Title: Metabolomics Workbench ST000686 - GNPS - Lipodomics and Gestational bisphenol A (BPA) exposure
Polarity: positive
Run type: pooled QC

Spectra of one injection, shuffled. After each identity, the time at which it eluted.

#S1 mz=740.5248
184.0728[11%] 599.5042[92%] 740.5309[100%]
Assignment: The ion is best explained as C41H75NO8P+. It comes off at 6.13 min.
Peak assignments: 184.0728 C5H15NO4P+ | 599.5042 C39H67O4+ (loss of C2H8NO4P) | 740.5309 precursor

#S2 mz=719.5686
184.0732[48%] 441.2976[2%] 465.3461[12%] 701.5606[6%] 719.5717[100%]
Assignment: Likely formula C39H79N2O7P ([M+H]+, ion C39H80N2O7P+). It comes off at 4.90 min.
Peak assignments: 184.0732 C5H15NO4P+ | 465.3461 C23H50N2O5P+ | 701.5606 C39H78N2O6P+ (loss of H2O) | 719.5717 precursor

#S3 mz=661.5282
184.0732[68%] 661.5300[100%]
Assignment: Likely formula C36H73N2O6P ([M+H]+, ion C36H74N2O6P+). Class: Sphingolipids. It comes off at 4.84 min.
Peak assignments: 184.0732 C5H15NO4P+ | 661.5300 precursor

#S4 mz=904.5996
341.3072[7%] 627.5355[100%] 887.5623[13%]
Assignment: Likely formula C47H83O13P ([M+NH4]+, ion C47H87NO13P+). Class: Glycerophospholipids. It comes off at 5.93 min.
Peak assignments: 341.3072 C21H41O3+ | 627.5355 C41H71O4+ | 887.5623 C47H84O13P+ (loss of NH3)

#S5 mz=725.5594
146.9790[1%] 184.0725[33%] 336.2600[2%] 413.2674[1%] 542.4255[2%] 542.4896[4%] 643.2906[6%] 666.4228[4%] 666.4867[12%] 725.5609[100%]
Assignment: [M+H]+ of SM 36:4;O2, C41H77N2O6P. It comes off at 5.06 min.
Peak assignments: 184.0725 C5H15NO4P+ | 666.4867 C38H69NO6P+ (loss of C3H9N) | 725.5609 precursor

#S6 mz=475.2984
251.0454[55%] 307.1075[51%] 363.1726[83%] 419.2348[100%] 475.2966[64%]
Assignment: Likely formula C28H43O4P ([M+H]+, ion C28H44O4P+). Class: Organic phosphoric acids and derivatives. It comes off at 5.68 min.
Chance of each structure for C28H43O4P [M+H]+: bis(2,4-ditert-butylphenyl) hydrogen phosphate, CC(C)(C)c1ccc(OP(=O)(O)Oc2ccc(C(C)(C)C)cc2C(C)(C)C)c(C(C)(C)C)c1 0.41 | not listed 0.59
Peak assignments: 251.0454 C12H12O4P+ | 307.1075 C16H20O4P+ (loss of C12H24) | 363.1726 C20H28O4P+ (loss of C8H16) | 419.2348 C24H36O4P+ (loss of C4H8) | 475.2966 precursor

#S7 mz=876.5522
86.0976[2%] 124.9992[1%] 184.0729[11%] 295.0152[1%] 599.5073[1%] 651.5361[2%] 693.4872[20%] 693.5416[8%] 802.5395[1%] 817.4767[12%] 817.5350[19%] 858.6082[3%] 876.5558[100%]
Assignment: Likely formula C50H80NO8P ([M+Na]+, ion C50H80NNaO8P+). Class: Glycerophospholipids. It comes off at 5.84 min.
Peak assignments: 86.0976 C5H12N+ | 817.4767 C47H71NaO8P+ (loss of C3H9N) | 876.5558 precursor

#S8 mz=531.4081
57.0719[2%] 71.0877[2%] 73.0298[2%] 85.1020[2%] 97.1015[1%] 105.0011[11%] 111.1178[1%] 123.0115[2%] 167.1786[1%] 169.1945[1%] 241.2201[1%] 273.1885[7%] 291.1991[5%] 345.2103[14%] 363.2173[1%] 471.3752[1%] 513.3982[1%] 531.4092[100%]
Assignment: Likely formula C30H58O5S ([M+H]+, ion C30H59O5S+). Class: Carboxylic acids and derivatives. It comes off at 5.73 min.
Chance of each structure for C30H58O5S [M+H]+: CCCCCCCCCCCCOC(=O)CCSCCC(=O)OCCCCCCCCCCCCO (in silico) 0.14 | Didodecyl 3,3'-sulphinylbispropionate, CCCCCCCCCCCCOC(=O)CC[S+]([O-])CCC(=O)OCCCCCCCCCCCC 0.13 | CCCCCCCCCCCCOC(=O)CCSCCC(=O)OCCCCCCC(O)CCCCC 0.08 | not listed 0.65
Peak assignments: 85.1020 C6H13+ | 97.1015 C7H13+ | 105.0011 C3H5O2S+ | 111.1178 C8H15+ | 123.0115 C3H7O3S+ | 167.1786 C12H23+ | 169.1945 C12H25+ | 273.1885 C15H29O2S+ | 291.1991 C15H31O3S+ | 345.2103 C18H33O4S+ (loss of C12H26O) | 363.2173 C18H35O5S+ (loss of C12H24) | 513.3982 C30H57O4S+ (loss of H2O) | 531.4092 precursor

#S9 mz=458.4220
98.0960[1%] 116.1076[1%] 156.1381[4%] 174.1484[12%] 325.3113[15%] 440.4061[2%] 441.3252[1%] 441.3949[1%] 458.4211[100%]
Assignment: Ion formula C27H56NO4+; adduct and structure open. Class: Fatty Acyls. It comes off at 5.11 min.
Peak assignments: 98.0960 C6H12N+ | 156.1381 C9H18NO+ | 174.1484 C9H20NO2+ | 325.3113 C21H41O2+ (loss of C6H15NO2) | 441.3949 C27H53O4+ (loss of NH3) | 458.4211 precursor

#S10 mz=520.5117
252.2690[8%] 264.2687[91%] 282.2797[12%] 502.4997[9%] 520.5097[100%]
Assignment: Ion formula C34H66NO2+; adduct and structure open. Class: Sphingolipids. It comes off at 5.85 min.
Peak assignments: 252.2690 C17H34N+ | 264.2687 C18H34N+ | 282.2797 C18H36NO+ | 502.4997 C34H64NO+ (loss of H2O) | 520.5097 precursor

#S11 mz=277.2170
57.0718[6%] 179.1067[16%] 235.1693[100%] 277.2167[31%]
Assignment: Likely formula C18H28O2 ([M+H]+, ion C18H29O2+). It comes off at 5.27 min.
Peak assignments: 179.1067 C11H15O2+ (loss of C7H14) | 235.1693 C15H23O2+ (loss of C3H6) | 277.2167 precursor

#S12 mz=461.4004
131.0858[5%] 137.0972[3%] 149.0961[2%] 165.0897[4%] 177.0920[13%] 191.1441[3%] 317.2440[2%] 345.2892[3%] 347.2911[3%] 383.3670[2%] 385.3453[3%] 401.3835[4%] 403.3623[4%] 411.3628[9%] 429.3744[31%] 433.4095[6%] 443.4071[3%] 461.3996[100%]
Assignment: Likely formula C30H52O3 ([M+H]+, ion C30H53O3+). It comes off at 5.48 min.
Chance of each structure for C30H52O3 [M+H]+: COC12OC(C)(CCCC(C)CCCC(C)CCCC(C)C)CCC1=C(C)C(=O)C(C)=C2C 0.23 | COCc1c(C)c(C)c(O)c2c1OC(C)(CCCC(C)CCCC(C)CCCC(C)C)CC2 0.11 | COCc1c(C)c2c(c(C)c1O)CCC(C)(CCCC(C)CCCC(C)CCCC(C)C)O2 0.06 | COC1Cc2c(C)c(O)c(C)c(C)c2OC1(C)CCCC(C)CCCC(C)CCCC(C)C 0.06 | COC(C)(CCCC(C)CCCC(C)CCCC(C)C)CCC1=C(C)C(=O)C(C)=C(C)C1=O 0.06 | not listed 0.48
Peak assignments: 131.0858 C10H11+ | 137.0972 C9H13O+ | 149.0961 C10H13O+ | 177.0920 C11H13O2+ | 191.1441 C13H19O+ | 383.3670 C28H47+ (loss of C2H6O3) | 385.3453 C27H45O+ (loss of C3H8O2) | 411.3628 C29H47O+ (loss of CH6O2) | 429.3744 C29H49O2+ (loss of CH4O) | 461.3996 precursor

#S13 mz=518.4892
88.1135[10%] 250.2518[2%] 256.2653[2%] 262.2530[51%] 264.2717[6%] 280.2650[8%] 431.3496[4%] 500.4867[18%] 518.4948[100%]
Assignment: Likely formula C34H65NO3 ([M+H-H2O]+, ion C34H64NO2+). It comes off at 5.39 min.
Peak assignments: 250.2518 C17H32N+ | 262.2530 C18H32N+ | 280.2650 C18H34NO+ | 500.4867 C34H62NO+ (loss of H2O) | 518.4948 precursor

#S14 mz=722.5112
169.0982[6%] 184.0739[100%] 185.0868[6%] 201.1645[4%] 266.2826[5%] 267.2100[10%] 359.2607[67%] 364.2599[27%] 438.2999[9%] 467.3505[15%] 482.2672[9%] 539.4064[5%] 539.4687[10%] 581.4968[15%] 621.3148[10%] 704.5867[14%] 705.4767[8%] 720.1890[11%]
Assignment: Ion formula C41H73NO7P+; adduct and structure open. Class: Glycerophospholipids. It comes off at 5.22 min.
Peak assignments: 169.0982 C6H18O3P+ | 184.0739 C5H15NO4P+ | 201.1645 C15H21+ | 266.2826 C18H36N+ | 364.2599 C18H39NO4P+ | 438.2999 C21H45NO6P+ | 482.2672 C25H41NO6P+ | 581.4968 C39H65O3+ (loss of C2H8NO4P)

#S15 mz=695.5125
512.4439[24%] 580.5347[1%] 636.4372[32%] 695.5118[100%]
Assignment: Likely formula C37H73N2O6P ([M+Na]+, ion C37H73N2NaO6P+). Class: Sphingolipids. It comes off at 4.55 min.
Peak assignments: 636.4372 C34H64NNaO6P+ (loss of C3H9N) | 695.5118 precursor

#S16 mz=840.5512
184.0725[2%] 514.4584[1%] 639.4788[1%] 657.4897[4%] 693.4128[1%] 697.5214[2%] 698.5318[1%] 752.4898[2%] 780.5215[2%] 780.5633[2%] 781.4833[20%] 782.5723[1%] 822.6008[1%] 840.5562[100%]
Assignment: Likely formula C47H80NO8P ([M+Na]+, ion C47H80NNaO8P+). Class: Glycerophospholipids. It comes off at 5.20 min.
Peak assignments: 781.4833 C44H71NaO8P+ (loss of C3H9N) | 840.5562 precursor

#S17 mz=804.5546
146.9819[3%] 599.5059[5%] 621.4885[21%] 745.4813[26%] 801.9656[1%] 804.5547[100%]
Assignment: Likely formula C44H80NO8P ([M+Na]+, ion C44H80NNaO8P+). Class: Glycerophospholipids. It comes off at 6.04 min.
Peak assignments: 146.9819 C2H5NaO4P+ | 745.4813 C41H71NaO8P+ (loss of C3H9N) | 804.5547 precursor

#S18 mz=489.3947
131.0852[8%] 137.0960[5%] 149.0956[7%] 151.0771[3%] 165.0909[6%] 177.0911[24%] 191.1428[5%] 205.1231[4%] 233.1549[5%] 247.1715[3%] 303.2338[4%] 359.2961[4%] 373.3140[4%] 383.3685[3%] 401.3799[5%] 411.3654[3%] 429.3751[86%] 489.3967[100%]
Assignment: Ion formula C31H53O4+; adduct and structure open. It comes off at 5.73 min.
Peak assignments: 131.0852 C10H11+ | 137.0960 C9H13O+ | 149.0956 C10H13O+ | 165.0909 C10H13O2+ | 177.0911 C11H13O2+ | 191.1428 C13H19O+ | 205.1231 C13H17O2+ | 233.1549 C15H21O2+ | 303.2338 C20H31O2+ (loss of C11H22O2) | 359.2961 C24H39O2+ (loss of C7H14O2) | 401.3799 C28H49O+ (loss of C3H4O3) | 429.3751 C29H49O2+ (loss of C2H4O2) | 489.3967 precursor

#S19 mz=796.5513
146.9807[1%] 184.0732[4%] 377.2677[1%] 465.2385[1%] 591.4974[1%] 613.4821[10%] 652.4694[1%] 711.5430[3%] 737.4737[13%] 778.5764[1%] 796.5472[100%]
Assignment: [M+Na]+ of PC 34:2;O, C42H80NO9P. It comes off at 5.67 min.
Peak assignments: 146.9807 C2H5NaO4P+ | 465.2385 C23H39NaO6P+ | 737.4737 C39H71NaO9P+ (loss of C3H9N) | 796.5472 precursor

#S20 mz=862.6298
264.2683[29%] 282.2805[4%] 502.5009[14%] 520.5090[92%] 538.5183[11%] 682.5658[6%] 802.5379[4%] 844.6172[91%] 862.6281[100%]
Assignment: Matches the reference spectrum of Hex2Cer 18:1;O2/16:0: C46H87NO13, ion [M+H]+. Compound class: dihexosylceramide. It comes off at 5.92 min.
Peak assignments: 264.2683 C18H34N+ | 282.2805 C18H36NO+ | 502.5009 C34H64NO+ | 520.5090 C34H66NO2+ | 538.5183 C34H68NO3+ | 682.5658 C40H76NO7+ (loss of C6H12O6) | 844.6172 C46H86NO12+ (loss of H2O) | 862.6281 precursor
